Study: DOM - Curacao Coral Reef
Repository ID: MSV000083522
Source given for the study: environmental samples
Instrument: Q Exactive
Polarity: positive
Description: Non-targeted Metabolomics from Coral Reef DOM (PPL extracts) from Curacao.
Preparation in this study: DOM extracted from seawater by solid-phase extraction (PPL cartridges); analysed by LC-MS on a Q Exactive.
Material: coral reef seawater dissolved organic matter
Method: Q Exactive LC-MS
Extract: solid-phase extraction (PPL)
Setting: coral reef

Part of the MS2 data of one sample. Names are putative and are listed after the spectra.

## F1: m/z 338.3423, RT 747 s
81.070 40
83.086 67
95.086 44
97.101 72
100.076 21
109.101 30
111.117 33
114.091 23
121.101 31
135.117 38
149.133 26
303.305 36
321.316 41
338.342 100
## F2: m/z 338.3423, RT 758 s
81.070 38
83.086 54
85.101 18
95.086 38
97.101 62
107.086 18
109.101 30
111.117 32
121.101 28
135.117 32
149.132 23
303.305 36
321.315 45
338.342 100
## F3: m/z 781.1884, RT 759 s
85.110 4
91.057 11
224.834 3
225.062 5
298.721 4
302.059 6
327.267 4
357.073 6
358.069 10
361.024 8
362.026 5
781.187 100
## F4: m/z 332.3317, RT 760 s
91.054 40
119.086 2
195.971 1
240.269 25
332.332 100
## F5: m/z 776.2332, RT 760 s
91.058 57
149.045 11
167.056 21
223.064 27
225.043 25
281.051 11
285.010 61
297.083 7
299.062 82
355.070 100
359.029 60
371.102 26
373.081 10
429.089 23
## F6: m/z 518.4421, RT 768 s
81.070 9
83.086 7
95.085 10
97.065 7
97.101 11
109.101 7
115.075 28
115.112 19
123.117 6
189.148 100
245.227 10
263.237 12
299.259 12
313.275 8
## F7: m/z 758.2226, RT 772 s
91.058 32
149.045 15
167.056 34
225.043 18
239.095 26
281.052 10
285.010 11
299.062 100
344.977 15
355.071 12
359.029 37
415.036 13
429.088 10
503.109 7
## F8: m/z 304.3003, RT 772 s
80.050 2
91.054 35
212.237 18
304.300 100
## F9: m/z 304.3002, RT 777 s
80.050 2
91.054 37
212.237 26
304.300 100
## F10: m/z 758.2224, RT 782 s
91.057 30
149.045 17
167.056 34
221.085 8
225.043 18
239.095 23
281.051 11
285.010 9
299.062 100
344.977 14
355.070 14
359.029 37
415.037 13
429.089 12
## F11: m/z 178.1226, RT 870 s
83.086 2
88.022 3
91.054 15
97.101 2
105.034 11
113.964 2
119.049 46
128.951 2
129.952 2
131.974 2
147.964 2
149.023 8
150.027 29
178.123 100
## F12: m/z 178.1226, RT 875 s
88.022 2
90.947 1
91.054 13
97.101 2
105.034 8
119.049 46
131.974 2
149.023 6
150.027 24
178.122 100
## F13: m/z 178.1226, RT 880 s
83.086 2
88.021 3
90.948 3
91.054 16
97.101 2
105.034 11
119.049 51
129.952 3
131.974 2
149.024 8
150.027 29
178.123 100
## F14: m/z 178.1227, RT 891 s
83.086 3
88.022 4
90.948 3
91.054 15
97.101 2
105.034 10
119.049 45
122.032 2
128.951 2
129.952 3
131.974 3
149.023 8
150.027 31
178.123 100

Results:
F1 (338.3423): The ion is C22H44NO+. Class: Fatty Acyls. May be an in-source fragment.
Peaks: 81.070 C6H9+ | 83.086 C6H11+ | 95.086 C7H11+ | 97.101 C7H13+ | 100.076 C5H10NO+ | 109.101 C8H13+ | 111.117 C8H15+ | 114.091 C6H12NO+ | 121.101 C9H13+ | 135.117 C10H15+ | 149.133 C11H17+ (C11H27NO lost) | 303.305 C22H39+ (H2O + NH3 lost) | 321.316 C22H41O+ (NH3 lost) | 338.342 precursor
F2 (338.3423): The ion is C22H44NO+. Class: Fatty Acyls.
Peaks: 81.070 C6H9+ | 83.086 C6H11+ | 85.101 C6H13+ | 95.086 C7H11+ | 97.101 C7H13+ | 107.086 C8H11+ | 109.101 C8H13+ | 111.117 C8H15+ | 121.101 C9H13+ | 135.117 C10H15+ | 149.132 C11H17+ (C11H27NO lost) | 303.305 C22H39+ (H2O + NH3 lost) | 321.315 C22H41O+ (NH3 lost) | 338.342 precursor
F3 (781.1884): No annotation.
F4 (332.3317): The ion is C23H42N+. Class: Benzene and substituted derivatives. Confidence 1.00.
Peaks: 91.054 C7H7+ | 119.086 C9H11+ | 240.269 C16H34N+ (C7H8 lost) | 332.332 precursor
F5 (776.2332): Unassigned.
F6 (518.4421): Ion C29H60NO6+, likely [M+NH4]+ of C29H56O6; structure open. Class: Fatty Acyls. Confidence 0.98.
Peaks: 81.070 C6H9+ | 83.086 C6H11+ | 95.085 C7H11+ | 97.065 C6H9O+ | 97.101 C7H13+ | 109.101 C8H13+ | 115.075 C6H11O2+ | 115.112 C7H15O+ | 123.117 C9H15+ | 189.148 C10H21O3+ | 245.227 C18H29+ | 263.237 C18H31O+ | 299.259 C18H35O3+
F7 (758.2226): Not annotated.
F8 (304.3003): The ion is C21H38N+. Class: Benzene and substituted derivatives. Confidence 1.00.
Peaks: 80.050 C5H6N+ | 91.054 C7H7+ | 212.237 C14H30N+ (C7H8 lost) | 304.300 precursor
F9 (304.3002): The ion is C21H38N+. Class: Benzene and substituted derivatives. Confidence 1.00.
Peaks: 80.050 C5H6N+ | 91.054 C7H7+ | 212.237 C14H30N+ (C7H8 lost) | 304.300 precursor
F10 (758.2224): No confident match or formula.
F11 (178.1226): The ion is C11H16NO+.
Peaks: 91.054 C7H7+ (C4H9NO lost) | 97.101 C7H13+ (C4H3NO lost) | 105.034 C7H5O+ (C4H11N lost) | 119.049 C8H7O+ (C3H9N lost) | 178.123 precursor
Chance of each structure for C11H16NO [M]+: trimethyl(phenacyl)azanium, C[N+](C)(C)CC(=O)c1ccccc1: 51% | other: 49%
F12 (178.1226): The ion is C11H16NO+.
Peaks: 91.054 C7H7+ (C4H9NO lost) | 105.034 C7H5O+ (C4H11N lost) | 119.049 C8H7O+ (C3H9N lost) | 178.122 precursor
Chance of each structure for C11H16NO [M]+: trimethyl(phenacyl)azanium, C[N+](C)(C)CC(=O)c1ccccc1: 51% | other: 49%
F13 (178.1226): The ion is C11H16NO+. Confidence 1.00.
Peaks: 91.054 C7H7+ (C4H9NO lost) | 97.101 C7H13+ (C4H3NO lost) | 105.034 C7H5O+ (C4H11N lost) | 119.049 C8H7O+ (C3H9N lost) | 178.123 precursor
Chance of each structure for C11H16NO [M]+: trimethyl(phenacyl)azanium, C[N+](C)(C)CC(=O)c1ccccc1: 51% | other: 49%
F14 (178.1227): The ion is C11H16NO+. Confidence 1.00.
Peaks: 83.086 C6H11+ (C5H5NO lost) | 91.054 C7H7+ (C4H9NO lost) | 97.101 C7H13+ (C4H3NO lost) | 105.034 C7H5O+ (C4H11N lost) | 119.049 C8H7O+ (C3H9N lost) | 178.123 precursor
Chance of each structure for C11H16NO [M]+: trimethyl(phenacyl)azanium, C[N+](C)(C)CC(=O)c1ccccc1: 51% | other: 49%
